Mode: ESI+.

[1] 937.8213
**S (over 30%)** 937.8210 [C59H110NaO6+ (precursor)]
**W (up to 5%)** 655.5644 627.5377 [C41H71O4+] 154.1302 122.9935 [C2H3O6+] 401.2195 212.0023 330.9104
What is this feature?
Tentative composition C59H110NaO6+.

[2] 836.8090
**S (over 30%)** 71.0857 [C5H11+] 563.5378 [C37H71O3+] 85.1015 [C6H13+] 565.5533 [C37H73O3+] 537.5250 [C35H69O3+]
**M (5 to 30%)** 311.3460 577.5229 191.0931 555.3124 395.0970 75.9359
Best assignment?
Tentative composition C53H106NO5+.

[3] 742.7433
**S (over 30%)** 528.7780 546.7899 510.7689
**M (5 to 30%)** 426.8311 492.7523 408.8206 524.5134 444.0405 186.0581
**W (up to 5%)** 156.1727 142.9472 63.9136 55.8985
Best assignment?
No confident match or formula.

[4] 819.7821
**S (over 30%)** 71.0858 [C5H11+] 57.0703 [C4H9+] 85.1013 [C6H13+] 537.5237 [C35H69O3+] 563.5372
**M (5 to 30%)** 57.0338 [C3H5O+] 813.0423 626.7574 244.3030 112.9108
Identity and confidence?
Ion C53H103O5+, likely [M+H]+ of C53H102O5; structure open. Class: Glycerolipids. (p = 0.94).

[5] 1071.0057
**S (over 30%)** 102.1279
**M (5 to 30%)** 761.5556 85.1009 [C6H13+] 285.8252 254.9390
What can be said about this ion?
Ion formula C69H132NO6+; adduct and structure open. Class: Glycerolipids. (p = 0.92).

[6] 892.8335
**S (over 30%)** 591.5358 [C38H71O4+] 619.5666 [C40H75O4+] 593.5514 [C38H73O4+] 579.5353 [C37H71O4+] 605.5499 [C39H73O4+] 577.5248 74.0966 565.5165
**M (5 to 30%)** 95.0858 [C7H11+] 621.5815 [C40H77O4+] 71.0858 [C5H11+] 563.5030 [C36H67O4+] 97.1014 [C7H13+] 83.0858 [C6H11+] 239.2378 [C16H31O+] 607.5616 81.0703 [C6H9+] 85.1015 [C6H13+] 123.1169 [C9H15+] 621.6740 551.4962 229.2499 121.1017 [C9H13+] 130.0578
What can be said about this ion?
Ion formula C56H110NO6+; adduct and structure open. Class: Glycerolipids. (p = 1.00).

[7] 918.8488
**S (over 30%)** 619.5669 [C40H75O4+] 591.5354 [C38H71O4+] 631.5661 [C41H75O4+]
**M (5 to 30%)** 605.5451 603.5325 [C39H71O4+] 647.5927 898.6795 81.0699 [C6H9+] 850.1796 102.1282 [C6H16N+] 299.6862 598.6883 88.1125 [C5H14N+] 214.8952
Best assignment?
[M+NH4]+ of TG 55:2, C58H108O6 (rule-based lipid annotation).

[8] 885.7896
**S (over 30%)** 885.7880 [C55H106NaO6+ (precursor)]
**M (5 to 30%)** 601.5167 [C37H70NaO4+] 607.5660 629.5516 [C39H74NaO4+]
**W (up to 5%)** 579.5346 807.4515 300.9486 63.9161
Which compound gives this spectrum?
Tentative composition C55H106NaO6+.

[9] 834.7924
**S (over 30%)** 577.5203 [C37H69O4+]
**M (5 to 30%)** 240.2696 [C16H34N+] 370.0171 788.3486 265.2542 341.3062 [C21H41O3+] 632.2261
Which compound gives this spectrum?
Tentative composition C53H104NO5+.

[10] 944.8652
**S (over 30%)** 645.5829 [C42H77O4+]
**M (5 to 30%)** 603.5319 673.6123 [C44H81O4+] 659.5952 [C43H79O4+] 631.5637 [C41H75O4+] 589.5212 [C38H69O4+] 617.5493 [C40H73O4+] 871.4986 561.4821
What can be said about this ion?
Lipid: TG 57:3 (C60H110O6, [M+NH4]+).

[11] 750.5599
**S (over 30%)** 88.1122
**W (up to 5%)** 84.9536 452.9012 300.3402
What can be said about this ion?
Unknown.

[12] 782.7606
**S (over 30%)** 509.4924 [C33H65O3+] 71.0859 [C5H11+] 85.1014 [C6H13+] 537.5222 [C35H69O3+] 57.0703 [C4H9+]
**M (5 to 30%)** 481.4620 [C31H61O3+] 97.0864 243.2486 544.3596 192.1488 161.8045 95.0853 [C7H11+] 58.0158 55.0400
Identity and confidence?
Ion C49H100NO5+, likely [M+NH4]+ of C49H96O5; structure open. Class: Glycerolipids. (p = 0.93).

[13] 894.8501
**S (over 30%)** 593.5507 [C38H73O4+] 621.5800 [C40H77O4+]
**M (5 to 30%)** 579.5361 [C37H71O4+] 607.5665 [C39H75O4+] 651.5496 685.2483 705.5284 565.5151 606.6129
Best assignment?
triacylglycerol; TG 53:0; C56H108O6; [M+NH4]+.

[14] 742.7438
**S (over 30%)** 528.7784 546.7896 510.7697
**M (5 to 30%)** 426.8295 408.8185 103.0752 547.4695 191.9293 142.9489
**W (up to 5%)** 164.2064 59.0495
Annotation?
Unassigned.

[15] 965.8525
**S (over 30%)** 965.8521 [C61H114NaO6+ (precursor)]
**M (5 to 30%)** 683.6013 [C45H79O4+]
**W (up to 5%)** 599.5056 [C39H67O4+] 661.6133 577.5241 709.6124 [C45H82NaO4+] 687.6283 262.1865 343.1159 448.7295 218.1005 272.2883 249.9146
What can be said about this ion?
Tentative composition C61H114NaO6+.

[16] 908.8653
**S (over 30%)** 607.5671 [C39H75O4+] 88.1123
**M (5 to 30%)** 579.5319 283.1093
**W (up to 5%)** 95.0857 [C7H11+] 161.0380 181.8168 146.1806 152.8490 442.9954
Identity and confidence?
Ion formula C57H114NO6+; adduct and structure open. (p = 1.00).

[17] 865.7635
**S (over 30%)** 865.7620 [C55H102NaO5+ (precursor)] 592.5397 566.5219 591.5302 [C36H72NaO4+] 578.5247 564.5056 580.5371
**M (5 to 30%)** 565.5159 [C34H70NaO4+] 577.5158 [C35H70NaO4+] 83.0857 [C6H11+] 85.1013 [C6H13+] 563.5018 552.5040 95.0857 [C7H11+] 81.0700 [C6H9+] 594.5566 71.0857 [C5H11+] 606.5557 551.5022 97.1012 [C7H13+] 123.1170 [C9H15+] 109.1015 [C8H13+] 69.0699 [C5H9+] 137.1322 [C10H17+]
**W (up to 5%)** 188.9115 295.1916 [C17H27O4+] 81.1167
What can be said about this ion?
Tentative composition C55H102NaO5+.

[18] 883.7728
**S (over 30%)** 883.7734 [C55H104NaO6+ (precursor)]
**M (5 to 30%)** 599.5020 [C37H68NaO4+] 627.5313 [C39H72NaO4+] 601.5168
**W (up to 5%)** 577.5226 [C37H69O4+] 605.5517 [C39H73O4+] 579.5377 [C37H71O4+] 573.4861 95.0856 [C7H11+] 83.0858 [C6H11+] 71.0857 [C5H11+]
What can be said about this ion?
Ion C55H104NaO6+, likely [M+Na]+ of C55H104O6; structure open. (p = 0.95).

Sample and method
Sample origin: Homo sapiens
MS platform: Thermo Q Exactive Orbitrap
Study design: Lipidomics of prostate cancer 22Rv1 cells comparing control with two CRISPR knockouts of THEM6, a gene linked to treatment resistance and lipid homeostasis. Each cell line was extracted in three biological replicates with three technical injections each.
Genotype: wild type control
Material: prostate cancer cells
Strain: 22Rv1
Extract: butanol-methanol 1:1
Sample: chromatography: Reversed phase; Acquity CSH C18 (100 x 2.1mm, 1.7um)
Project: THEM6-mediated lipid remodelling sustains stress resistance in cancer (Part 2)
